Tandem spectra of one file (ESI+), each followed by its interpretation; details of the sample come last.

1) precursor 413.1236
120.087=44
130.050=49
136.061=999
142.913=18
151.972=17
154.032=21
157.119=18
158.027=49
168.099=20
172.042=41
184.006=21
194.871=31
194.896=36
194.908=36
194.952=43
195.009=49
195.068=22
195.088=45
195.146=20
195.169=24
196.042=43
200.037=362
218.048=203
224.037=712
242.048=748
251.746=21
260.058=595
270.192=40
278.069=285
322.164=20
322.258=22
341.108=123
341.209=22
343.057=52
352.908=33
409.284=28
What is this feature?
Fragment formulas: 242.048 C10H12NO4S+, 224.037 C10H10NO3S+, 136.061 C5H6N5+. C15H21N6O6S+; most likely C15H20N6O6S as [M+H]+. No structure assigned. Class: 5'-deoxyribonucleosides. Observed at 1.8 min.
Ranked candidates for C15H20N6O6S [M+H]+: CC(=O)NC(CSCC1OC(n2cnc3c(N)ncnc32)C(O)C1O)C(=O)O (in silico), p=0.19; not listed, p=0.81

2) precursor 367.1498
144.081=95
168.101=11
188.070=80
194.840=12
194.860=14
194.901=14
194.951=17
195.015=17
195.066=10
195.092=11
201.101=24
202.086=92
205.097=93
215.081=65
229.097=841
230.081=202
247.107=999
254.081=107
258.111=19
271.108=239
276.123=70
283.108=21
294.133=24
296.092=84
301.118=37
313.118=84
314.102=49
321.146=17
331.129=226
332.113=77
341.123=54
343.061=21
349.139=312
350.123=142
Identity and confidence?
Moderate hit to Tryptophan 2-C-mannoside, NC(Cc1c(C2OC(CO)C(O)C(O)C2O)[nH]c2ccccc12)C(=O)O; C17H22N2O7 as [M+H]+. The formula is firmer than the structure. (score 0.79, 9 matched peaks). Observed at 1.8 min.

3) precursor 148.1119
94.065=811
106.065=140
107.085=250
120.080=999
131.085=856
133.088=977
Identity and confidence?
Peaks explained: 131.085 C10H11+, 120.080 C8H10N+, 107.085 C8H11+, 106.065 C7H8N+, 94.065 C6H8N+. The ion is C10H14N+. Observed at 3.3 min.

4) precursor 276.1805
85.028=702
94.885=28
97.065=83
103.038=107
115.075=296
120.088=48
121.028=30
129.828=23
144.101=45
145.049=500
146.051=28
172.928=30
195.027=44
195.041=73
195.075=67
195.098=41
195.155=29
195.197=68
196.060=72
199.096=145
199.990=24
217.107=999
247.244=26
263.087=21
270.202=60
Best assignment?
Main product ions: 217.107 C10H17O5+, 145.049 C6H9O4+, 115.075 C6H11O2+, 85.028 C4H5O2+. Fragments are those of a acylcarnitine. Mass fits CAR 6:0;O, C13H25NO5, as [M+H]+. Observed at 3.6 min.

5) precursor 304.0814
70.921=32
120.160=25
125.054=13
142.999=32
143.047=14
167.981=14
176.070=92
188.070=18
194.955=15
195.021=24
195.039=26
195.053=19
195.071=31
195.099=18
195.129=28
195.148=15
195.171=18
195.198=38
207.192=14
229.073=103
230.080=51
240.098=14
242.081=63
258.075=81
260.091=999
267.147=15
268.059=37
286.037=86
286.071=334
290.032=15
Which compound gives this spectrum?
C15H14NO6+; most likely C15H13NO6 as [M+H]+. No structure assigned. Observed at 4.3 min.

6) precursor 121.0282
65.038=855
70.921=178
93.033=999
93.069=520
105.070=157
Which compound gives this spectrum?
Fragments: 93.033 C6H5O+, 65.038 C5H5+. The ion is C7H5O2+. Observed at 5.2 min.
Ranked candidates for C7H4O2 [M+H]+: cyclopenta[b]furan-4-one, O=C1C=Cc2occc21, p=0.15; O=C1C=Cc2cocc21 (in silico), p=0.03; not listed, p=0.82

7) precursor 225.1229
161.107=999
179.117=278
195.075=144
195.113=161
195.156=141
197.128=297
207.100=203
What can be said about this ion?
Fragment formulas: 197.128 C10H17N2O2+, 161.107 C10H13N2+. C11H17N2O3+; most likely C11H16N2O3 as [M+H]+. No structure assigned. Observed at 6.2 min.

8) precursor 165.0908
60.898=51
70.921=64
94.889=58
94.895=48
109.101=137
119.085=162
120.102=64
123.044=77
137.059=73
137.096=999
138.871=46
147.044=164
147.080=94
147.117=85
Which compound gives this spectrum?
Fragment formulas: 137.096 C9H13O+, 119.085 C9H11+, 109.101 C8H13+. The ion is C10H13O2+. Observed at 7.0 min.
Ranked candidates for C10H12O2 [M+H]+: Duroquinone, CC1=C(C)C(=O)C(C)=C(C)C1=O, p=0.07; Thymoquinone, CC1=CC(=O)C(C(C)C)=CC1=O, p=0.04; not listed, p=0.89

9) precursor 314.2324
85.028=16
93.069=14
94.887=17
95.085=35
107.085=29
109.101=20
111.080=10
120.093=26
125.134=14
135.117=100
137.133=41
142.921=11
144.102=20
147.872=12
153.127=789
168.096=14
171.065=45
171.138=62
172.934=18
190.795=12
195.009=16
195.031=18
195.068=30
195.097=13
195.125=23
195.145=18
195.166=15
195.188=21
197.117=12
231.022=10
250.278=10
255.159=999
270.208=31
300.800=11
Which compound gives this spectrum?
Assigned ions: 255.159 C14H23O4+, 171.138 C10H19O2+, 171.065 C8H11O4+, 153.127 C10H17O+, 137.133 C10H17+, 135.117 C10H15+. The ion is C17H32NO4+. Class: Fatty Acyls. Observed at 7.7 min.

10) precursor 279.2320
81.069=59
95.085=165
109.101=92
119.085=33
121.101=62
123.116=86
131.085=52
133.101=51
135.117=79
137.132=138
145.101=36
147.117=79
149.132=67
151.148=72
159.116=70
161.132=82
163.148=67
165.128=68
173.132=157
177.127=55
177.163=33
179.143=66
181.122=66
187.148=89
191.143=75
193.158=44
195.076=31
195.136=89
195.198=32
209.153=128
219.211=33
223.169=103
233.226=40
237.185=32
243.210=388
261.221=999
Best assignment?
Peaks explained: 261.221 C18H29O+, 243.210 C18H27+. Best ion formula, uncertain: C18H31O2+. Observed at 9.2 min.

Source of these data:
Organism or sample type: Homo sapiens
Acquired on: LTQ Orbitrap
Time: 0 min
Material: urine
Method: positive ionization, DDA, LTQ Orbitrap
Treatment: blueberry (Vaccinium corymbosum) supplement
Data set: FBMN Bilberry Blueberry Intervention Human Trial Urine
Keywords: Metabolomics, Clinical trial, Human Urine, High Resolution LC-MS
